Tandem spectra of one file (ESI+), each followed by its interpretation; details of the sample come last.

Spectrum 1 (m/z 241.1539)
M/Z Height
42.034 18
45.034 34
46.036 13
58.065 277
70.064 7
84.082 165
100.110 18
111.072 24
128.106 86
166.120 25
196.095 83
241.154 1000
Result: Composition C12H21N2O3+; not identified further. Likely class: Carboxylic acids and derivatives. RT 22.9 min.
Ranked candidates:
30% N,N-dimethyl-prolyl-proline, C[N+]1(C)CCCC1C(=O)N1CCCC1C(=O)O as [M]+
3% CN(C)CCC=CC(=O)N1CCCC1C(=O)O as [M+H]+ (in silico)
67% none of these
Peak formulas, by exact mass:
42.034 C2H4N+ (C10H17NO3 lost)
45.034 C2H5O+ (C10H16N2O2 lost)
58.065 C3H8N+ (C9H13NO3 lost)
84.082 C5H10N+ (C7H11NO3 lost)
128.106 C7H14NO+ (C5H7NO2 lost)
241.154 C12H21N2O3+ precursor

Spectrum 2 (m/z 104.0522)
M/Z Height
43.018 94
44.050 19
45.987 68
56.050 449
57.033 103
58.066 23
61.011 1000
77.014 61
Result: Likely formula C4H9NS ([M+H]+, ion C4H10NS+). RT 23.2 min.
Ranked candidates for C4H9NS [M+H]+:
17% CSCCC=N (in silico)
10% 1-(methylsulfanylmethyl)aziridine, CSCN1CC1
5% N-(methylsulfanylmethyl)ethenamine, C=CNCSC
68% none of these
Peak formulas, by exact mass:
56.050 C3H6N+ (CH4S lost)
61.011 C2H5S+ (C2H5N lost)

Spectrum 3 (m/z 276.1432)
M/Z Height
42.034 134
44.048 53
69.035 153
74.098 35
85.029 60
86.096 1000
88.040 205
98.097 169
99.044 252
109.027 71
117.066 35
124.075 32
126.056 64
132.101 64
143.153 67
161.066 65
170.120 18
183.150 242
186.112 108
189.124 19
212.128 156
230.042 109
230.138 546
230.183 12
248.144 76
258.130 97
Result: Composition C12H22NO6+; not identified further. Likely class: Carboxylic acids and derivatives. RT 23.8 min.
Peak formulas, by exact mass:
42.034 C2H4N+
85.029 C4H5O2+ (C8H17NO4 lost)
86.096 C5H12N+ (C7H10O6 lost)
88.040 C3H6NO2+ (C9H16O4 lost)
98.097 C6H12N+ (C6H10O6 lost)
99.044 C5H7O2+ (C7H15NO4 lost)
109.027 C6H5O2+ (C6H17NO4 lost)
186.112 C9H16NO3+ (C3H6O3 lost)
212.128 C11H18NO3+ (CH2O2 + H2O lost)
230.138 C11H20NO4+ (CH2O2 lost)

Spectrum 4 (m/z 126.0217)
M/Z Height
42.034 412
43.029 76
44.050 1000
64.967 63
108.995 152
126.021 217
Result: Taurine, NCCS(=O)(=O)O; C2H7NO3S, [M+H]+. No standard was run. Likely class: Organic sulfonic acids and derivatives. RT 23.3 min.
Ranked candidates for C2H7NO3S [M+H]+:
97% Taurine, NCCS(=O)(=O)O
3% none of these
Peak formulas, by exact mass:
42.034 C2H4N+ (H4O3S lost)
44.050 C2H6N+ (H2O3S lost)
108.995 C2H5O3S+ (NH3 lost)
126.021 C2H8NO3S+ precursor

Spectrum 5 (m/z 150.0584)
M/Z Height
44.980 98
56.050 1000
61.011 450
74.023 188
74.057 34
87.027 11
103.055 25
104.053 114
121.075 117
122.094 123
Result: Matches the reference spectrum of Methionine. Formula C5H11NO2S, ion [M+H]+, structure NC(CCSC)C(=O)O. Belongs to Organic acids and derivatives > Carboxylic acids and derivatives. RT 23.2 min.
Peak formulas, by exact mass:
56.050 C3H6N+ (C2H6O2S lost)
61.011 C2H5S+ (C3H7NO2 lost)
74.023 C2H4NO2+ (C3H8S lost)
87.027 C4H7S+ (CH5NO2 lost)
104.053 C4H10NS+ (CH2O2 lost)

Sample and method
Organism: Homo sapiens
Mass spectrometer: 6545 Q-TOF LC/MS
Sample metadata: dose: 20 uL injection
Title: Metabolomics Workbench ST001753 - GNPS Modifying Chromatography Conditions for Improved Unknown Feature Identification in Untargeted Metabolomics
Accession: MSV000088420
